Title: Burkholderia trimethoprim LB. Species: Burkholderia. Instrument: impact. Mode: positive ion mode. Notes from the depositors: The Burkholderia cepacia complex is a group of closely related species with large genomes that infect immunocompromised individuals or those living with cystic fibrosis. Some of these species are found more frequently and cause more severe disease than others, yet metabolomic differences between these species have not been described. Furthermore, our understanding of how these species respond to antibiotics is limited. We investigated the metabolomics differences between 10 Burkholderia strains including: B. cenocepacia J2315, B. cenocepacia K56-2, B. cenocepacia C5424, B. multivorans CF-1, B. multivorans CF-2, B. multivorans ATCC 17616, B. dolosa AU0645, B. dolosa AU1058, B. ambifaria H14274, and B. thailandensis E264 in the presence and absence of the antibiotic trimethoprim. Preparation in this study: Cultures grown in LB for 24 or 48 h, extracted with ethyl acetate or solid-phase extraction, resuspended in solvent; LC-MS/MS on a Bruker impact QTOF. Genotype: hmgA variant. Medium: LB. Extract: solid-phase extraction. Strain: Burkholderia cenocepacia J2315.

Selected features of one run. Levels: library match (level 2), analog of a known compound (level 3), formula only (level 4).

{"title": "F1", "selected_ion_mz": 304.1669, "z": "1+", "rt_seconds": 87, "mz": [159.0914, 287.1391, 132.0807, 144.0807, 120.0807, 304.1648, 205.0967, 170.0599, 188.0707, 130.0650, 72.0809, 160.0946, 288.1435, 177.1021, 70.0651, 142.0654, 146.0598, 86.0960, 285.1217, 116.0707, 110.0710, 98.0599], "RelativeIntensity": [100, 57, 41, 26, 25, 23, 23, 18, 17, 16, 13, 12, 11, 10, 9, 8, 7, 7, 6, 5, 5, 4], "label": ["C10H11N2+ loss of C6H11NO3", "C16H19N2O3+ loss of NH3", "C9H10N+ loss of C7H12N2O3", "C10H10N+ loss of C6H12N2O3", "C8H10N+ loss of C8H12N2O3", "precursor", "C11H13N2O2+ loss of C5H9NO", "C11H8NO+ loss of C5H14N2O2", "C11H10NO2+ loss of C5H12N2O", "C9H8N+ loss of C7H14N2O3", "C4H10N+", "", "", "C10H13N2O+ loss of C6H9NO2", "C4H8N+", "C10H8N+ loss of C6H14N2O3", "C9H8NO+ loss of C7H14N2O2", "C5H12N+", "", "C5H10NO2+ loss of C11H12N2O", "C5H8N3+ loss of C11H14O3", "C5H8NO+"]}
Ion C16H22N3O3+, likely [M+H]+ of C16H21N3O3; structure open. Likely class: Carboxylic acids and derivatives. Estimated probability 0.96.
Possible structures for C16H21N3O3 [M+H]+ (probability): tryptophylvaline, CC(C)C(NC(=O)C(N)Cc1c[nH]c2ccccc12)C(=O)O 0.52; not listed 0.48

{"title": "F2", "selected_ion_mz": 674.3533, "z": "1+", "rt_seconds": 104, "mz": [244.1287, 674.3487, 291.1447, 147.0760, 233.1279, 504.2434, 70.0648, 245.1315, 261.1228, 227.1022, 505.2476, 299.0909, 281.0800, 143.1173, 171.1125, 477.1995, 292.1472, 407.1913, 268.1648, 234.1312, 130.0494, 136.0746], "RelativeIntensity": [100, 44, 36, 22, 20, 17, 15, 12, 7, 6, 6, 6, 5, 5, 4, 4, 4, 3, 3, 3, 2, 2], "label": ["C10H18N3O4+", "precursor", "", "C5H11N2O3+", "C13H17N2O2+", "C24H34N5O7+ loss of C8H14N2O2", "C4H8N+", "", "C14H17N2O3+", "C10H15N2O4+", "", "C17H15O5+", "C17H13O4+", "C7H15N2O+", "C8H15N2O2+", "", "", "", "", "", "", ""]}
Ion C32H48N7O9+, likely [M+H]+ of C32H47N7O9; structure open. Likely class: Carboxylic acids and derivatives. Estimated probability 0.99.
Possible structures for C32H47N7O9 [M+H]+ (probability): CC(N)C(=O)NC(C(=O)N1CCCC1C(=O)NC(Cc1ccc(O)cc1)C(=O)N1CCCC1C(=O)NC(CCC(N)=O)C(=O)O)C(C)C 0.49; not listed 0.51

{"title": "F3", "selected_ion_mz": 272.1618, "z": "1+", "rt_seconds": 125, "mz": [70.0650, 155.0816, 127.0866, 272.1604, 215.1398, 86.0962, 110.0710, 156.0849, 84.0799, 255.1330, 128.0902, 130.0652, 129.1005, 226.1564, 216.1419, 116.0701], "RelativeIntensity": [100, 100, 79, 48, 32, 15, 9, 9, 7, 7, 6, 6, 6, 5, 5, 4], "label": ["C4H8N+", "C7H11N2O2+ loss of C5H11NO2", "C6H11N2O+ loss of C6H11NO3", "precursor", "C10H19N2O3+ loss of C2H3NO", "C5H12N+ loss of C7H10N2O4", "C5H8N3+ loss of C7H14O4", "", "C5H10N+ loss of C7H12N2O4", "C12H19N2O4+ loss of NH3", "", "C9H8N+ loss of C3H14N2O4", "", "", "", "C5H10NO2+ loss of C7H12N2O2"]}
The ion is C12H22N3O4+. Likely class: Polypeptides. Estimated probability 1.00.

{"title": "F4", "selected_ion_mz": 386.2917, "z": "1+", "rt_seconds": 539, "mz": [105.0696, 90.0547, 386.2894, 368.2791, 350.2682, 95.0853, 81.0697, 369.2848, 121.0647, 91.0562, 93.0693, 106.0728, 351.2726, 107.0850, 79.0544, 70.0649, 110.0705, 103.0541, 119.0496, 121.1013, 109.1016, 67.0544], "RelativeIntensity": [100, 41, 21, 19, 19, 12, 9, 6, 6, 6, 6, 5, 5, 5, 5, 5, 5, 4, 4, 4, 4, 4], "label": ["C8H9+", "C3H8NO2+", "precursor", "C21H38NO4+ loss of H2O", "C21H36NO3+ loss of 2 H2O", "C7H11+", "C6H9+", "", "C8H9O+", "", "C7H9+", "", "", "C8H11+", "C6H7+", "C4H8N+", "", "C8H7+", "C8H7O+", "C9H13+", "", ""]}
Ion C21H40NO5+, likely [M+H]+ of C21H39NO5; structure open. Estimated probability 0.92.

{"title": "F5", "selected_ion_mz": 429.2972, "z": "1+", "rt_seconds": 547, "mz": [429.2943, 340.2480, 411.2852, 161.0916, 144.0651, 114.0546, 126.0546, 90.0546, 341.2512, 412.2898, 287.2218, 72.0439, 143.0810, 269.2103, 73.0284, 149.1324, 121.1015, 205.1936, 223.2064, 95.0848, 135.1159, 123.1164], "RelativeIntensity": [100, 44, 40, 36, 34, 23, 22, 18, 10, 9, 7, 7, 7, 7, 6, 6, 6, 6, 6, 6, 5, 5], "label": ["precursor", "C19H34NO4+ loss of C3H7NO2", "C22H39N2O5+ loss of H2O", "C6H13N2O3+", "C6H10NO3+", "C5H8NO2+", "C6H8NO2+", "C3H8NO2+", "", "", "C16H31O4+ loss of C6H10N2O2", "C3H6NO+", "C6H11N2O2+", "C16H29O3+ loss of C6H12N2O3", "C3H5O2+", "C11H17+", "C9H13+", "", "C15H27O+", "C7H11+", "C10H15+", "C9H15+"]}
Ion C22H41N2O6+, likely [M+H]+ of C22H40N2O6; structure open. Likely class: Carboxylic acids and derivatives. Estimated probability 0.93.
Possible structures for C22H40N2O6 [M+H]+ (probability): O=C(O)CCCCCCCCCCCCCCC(=O)NCCC(=O)NCCC(=O)O (in silico) 0.21; not listed 0.79

{"title": "F6", "selected_ion_mz": 472.2922, "z": "1+", "rt_seconds": 549, "mz": [382.2950, 472.2904, 90.0548, 383.2988, 95.0854, 350.2689, 454.2800, 81.0698, 109.1012, 121.1010, 337.2377, 135.1170, 93.0696, 287.2008, 107.0855, 87.0441, 422.2542, 91.0553, 104.0704, 72.0441, 408.2743, 123.1172], "RelativeIntensity": [100, 88, 58, 25, 20, 18, 15, 13, 12, 10, 10, 8, 8, 8, 8, 7, 6, 6, 6, 6, 5, 5], "label": ["C22H40NO4+ loss of C2H2O4", "precursor", "C3H8NO2+", "", "C7H11+", "C21H36NO3+ loss of C3H6O5", "C24H40NO7+ loss of H2O", "C6H9+", "C8H13+", "C9H13+", "C20H33O4+ loss of C4H9NO4", "C10H15+", "C7H9+", "", "C8H11+", "C4H7O2+", "C23H36NO6+ loss of CH6O2", "", "C4H10NO2+", "C3H6NO+", "C23H38NO5+ loss of CH2O2 + H2O", "C9H15+"]}
The ion is C24H42NO8+. Likely class: Carboxylic acids and derivatives. Estimated probability 0.94.

{"title": "F7", "selected_ion_mz": 176.0534, "z": "1+", "rt_seconds": 597, "mz": [160.0215, 176.0526, 161.0292, 143.0729, 117.0571, 162.0179, 144.0763, 128.0494], "RelativeIntensity": [100, 100, 40, 19, 10, 6, 4, 4], "label": ["C9H6NS+ loss of CH4", "precursor", "C9H7NS+•", "C10H9N+•", "C8H7N+•", "", "", ""]}
Ion C10H10NS+, likely [M+H]+ of C10H9NS; structure open. Estimated probability 0.78.
Possible structures for C10H9NS [M+H]+ (probability): 8-methylsulfanylquinoline, CSc1cccc2cccnc12 0.46; not listed 0.54

{"title": "F8", "selected_ion_mz": 352.2859, "z": "1+", "rt_seconds": 633, "mz": [352.2853, 90.0549, 95.0854, 81.0699, 334.2742, 109.1012, 72.0445, 121.1013, 93.0699, 83.0852, 97.1019, 107.0864, 67.0536, 135.1172], "RelativeIntensity": [100, 56, 27, 20, 17, 15, 10, 6, 6, 6, 5, 5, 4, 4], "label": ["precursor", "C3H8NO2+", "C7H11+", "C6H9+", "", "C8H13+", "", "C9H13+", "C7H9+", "C6H11+", "C7H13+", "C8H11+", "C5H7+", "C10H15+"]}
C21H37NO3, [M+H]+: FA 18:2 amide of alanine or an isomer (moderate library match). (N-acyl amide)

{"title": "F9", "selected_ion_mz": 384.3122, "z": "1+", "rt_seconds": 695, "mz": [104.0701, 384.3105, 352.2831, 366.2994, 90.0549, 353.2890, 95.0851, 81.0692, 334.2762, 72.0437, 109.0997, 83.0849, 93.0695], "RelativeIntensity": [100, 87, 22, 9, 9, 8, 8, 8, 7, 6, 5, 5, 5], "label": ["C4H10NO2+", "precursor", "C21H38NO3+ loss of CH4O", "C22H40NO3+ loss of H2O", "C3H8NO2+", "", "C7H11+", "C6H9+", "", "C3H6NO+", "", "C6H11+", "C7H9+"]}
The ion is C22H42NO4+. Estimated probability 0.95.

{"title": "F10", "selected_ion_mz": 282.2802, "z": "1+", "rt_seconds": 886, "mz": [282.2794, 265.2529, 83.0856, 97.1010, 247.2422, 95.0856, 100.0756, 69.0699, 81.0701, 114.0916, 97.0647, 135.1171, 93.0701, 111.0809, 121.1011, 107.0854, 111.1168, 109.1010, 149.1323, 128.1075, 79.0546, 142.1228], "RelativeIntensity": [100, 19, 16, 14, 13, 9, 9, 8, 8, 7, 6, 6, 6, 6, 6, 6, 6, 5, 5, 5, 4, 3], "label": ["precursor", "C18H33O+ loss of NH3", "C6H11+ loss of C12H25NO", "C7H13+ loss of C11H23NO", "C18H31+ loss of H2O + NH3", "C7H11+ loss of C11H25NO", "C5H10NO+ loss of C13H26", "C5H9+", "C6H9+", "C6H12NO+ loss of C12H24", "C6H9O+ loss of C12H27N", "C10H15+ loss of C8H21NO", "C7H9+ loss of C11H27NO", "C7H11O+ loss of C11H25N", "C9H13+ loss of C9H23NO", "C8H11+ loss of C10H25NO", "C8H15+ loss of C10H21NO", "C8H13+ loss of C10H23NO", "C11H17+ loss of C7H19NO", "C7H14NO+ loss of C11H22", "C6H7+", "C8H16NO+ loss of C10H20"]}
The ion is C18H36NO+. Likely class: Fatty Acyls. May be an in-source fragment. Estimated probability 1.00.

{"title": "F11", "selected_ion_mz": 563.5533, "z": "1+", "rt_seconds": 887, "mz": [282.2797, 232.0614, 283.2828, 97.1015, 83.0851, 95.0859, 265.2531, 70.0653, 128.1063, 114.0919], "RelativeIntensity": [100, 19, 18, 9, 7, 6, 6, 5, 4, 4], "label": ["C18H36NO+", "", "", "C7H13+", "C6H11+", "C7H11+", "C18H33O+", "C4H8N+", "C7H14NO+", "C6H12NO+"]}
The ion is C36H71N2O2+. Estimated probability 1.00.

{"title": "F12", "selected_ion_mz": 746.5699, "z": "1+", "rt_seconds": 970, "mz": [603.5338, 604.5381, 95.0853, 744.5522, 591.5345, 746.5679, 109.1011, 97.1008, 81.0697, 83.0857, 121.1017, 294.2802, 135.1169, 592.5395, 123.1161, 605.5380, 565.4247, 279.2664, 149.1325, 111.1172, 341.3039, 93.0694], "RelativeIntensity": [100, 60, 40, 37, 37, 37, 27, 25, 24, 20, 15, 14, 14, 13, 13, 11, 10, 10, 10, 10, 9, 9], "label": ["C39H71O4+ loss of C2H10NO4P", "", "C7H11+", "", "C38H71O4+ loss of C3H10NO4P", "precursor", "C8H13+", "C7H13+", "C6H9+", "C6H11+", "C9H13+", "", "C10H15+", "", "C9H15+", "", "C30H62O7P+ loss of C11H19NO", "", "C11H17+", "C8H15+", "C21H41O3+", "C7H9+"]}
The ion is C41H81NO8P+. Likely class: Glycerophospholipids. Estimated probability 0.98.

{"title": "F13", "selected_ion_mz": 746.5709, "z": "1+", "rt_seconds": 1038, "mz": [746.5676, 591.5349, 603.5328, 604.5375, 95.0856, 109.1016, 592.5359, 83.0854, 97.1013, 81.0701, 744.5546, 123.1168, 135.1169, 149.1325, 279.2688, 121.1012, 605.5452, 353.3062, 294.2797, 239.2373, 325.2735, 137.1323], "RelativeIntensity": [100, 78, 68, 47, 42, 32, 31, 29, 25, 24, 24, 18, 16, 15, 14, 14, 9, 9, 9, 9, 9, 8], "label": ["precursor", "C38H71O4+ loss of C3H10NO4P", "C39H71O4+ loss of C2H10NO4P", "", "C7H11+", "C8H13+", "", "C6H11+", "C7H13+", "C6H9+", "", "C9H15+", "C10H15+", "C11H17+", "C19H35O+", "C9H13+", "", "C22H41O3+", "C19H36NO+", "C16H31O+", "C20H37O3+", "C10H17+"]}
Lipid PE 36:1 (C41H80NO8P, [M+H]+); chains and positions are not fixed. Estimated probability 0.96.

{"title": "F14", "selected_ion_mz": 744.5562, "z": "1+", "rt_seconds": 1058, "mz": [603.5354, 591.5356, 95.0858, 744.5546, 109.1009, 604.5391, 97.1011, 81.0697, 83.0855, 135.1170, 121.1014, 123.1168, 149.1323, 294.2795, 279.2683, 605.5396, 111.1171, 353.3055, 239.2382, 151.1484, 592.5388, 325.2729], "RelativeIntensity": [100, 60, 55, 48, 46, 39, 36, 35, 33, 28, 28, 18, 16, 15, 14, 12, 12, 11, 11, 9, 9, 8], "label": ["C39H71O4+ loss of C2H8NO4P", "C38H71O4+ loss of C3H8NO4P", "C7H11+", "precursor", "C8H13+", "", "C7H13+", "C6H9+", "C6H11+", "C10H15+", "C9H13+", "C9H15+", "C11H17+", "C19H36NO+", "C19H35O+", "", "C8H15+", "C22H41O3+", "", "C11H19+", "", "C20H37O3+"]}
Level 3: PE 36:2 | C41H78NO8P | [M+H]+.

{"title": "F15", "selected_ion_mz": 785.5314, "z": "1+", "rt_seconds": 1175, "mz": [195.0027, 785.5283, 631.5667, 109.1000, 95.0854, 83.0848, 123.1159], "RelativeIntensity": [100, 39, 9, 7, 6, 5, 5], "label": ["C3H9NaO6P+", "precursor", "", "", "C7H11+", "C6H11+", "C9H15+"]}
Best ion formula, uncertain: C41H79NaO10P+.

{"title": "F16", "selected_ion_mz": 785.5319, "z": "1+", "rt_seconds": 1217, "mz": [195.0027, 785.5298, 95.0856, 109.1006], "RelativeIntensity": [100, 44, 5, 5], "label": ["C3H9NaO6P+", "precursor", "C7H11+", "C8H13+"]}
Best ion formula, uncertain: C41H79NaO10P+.
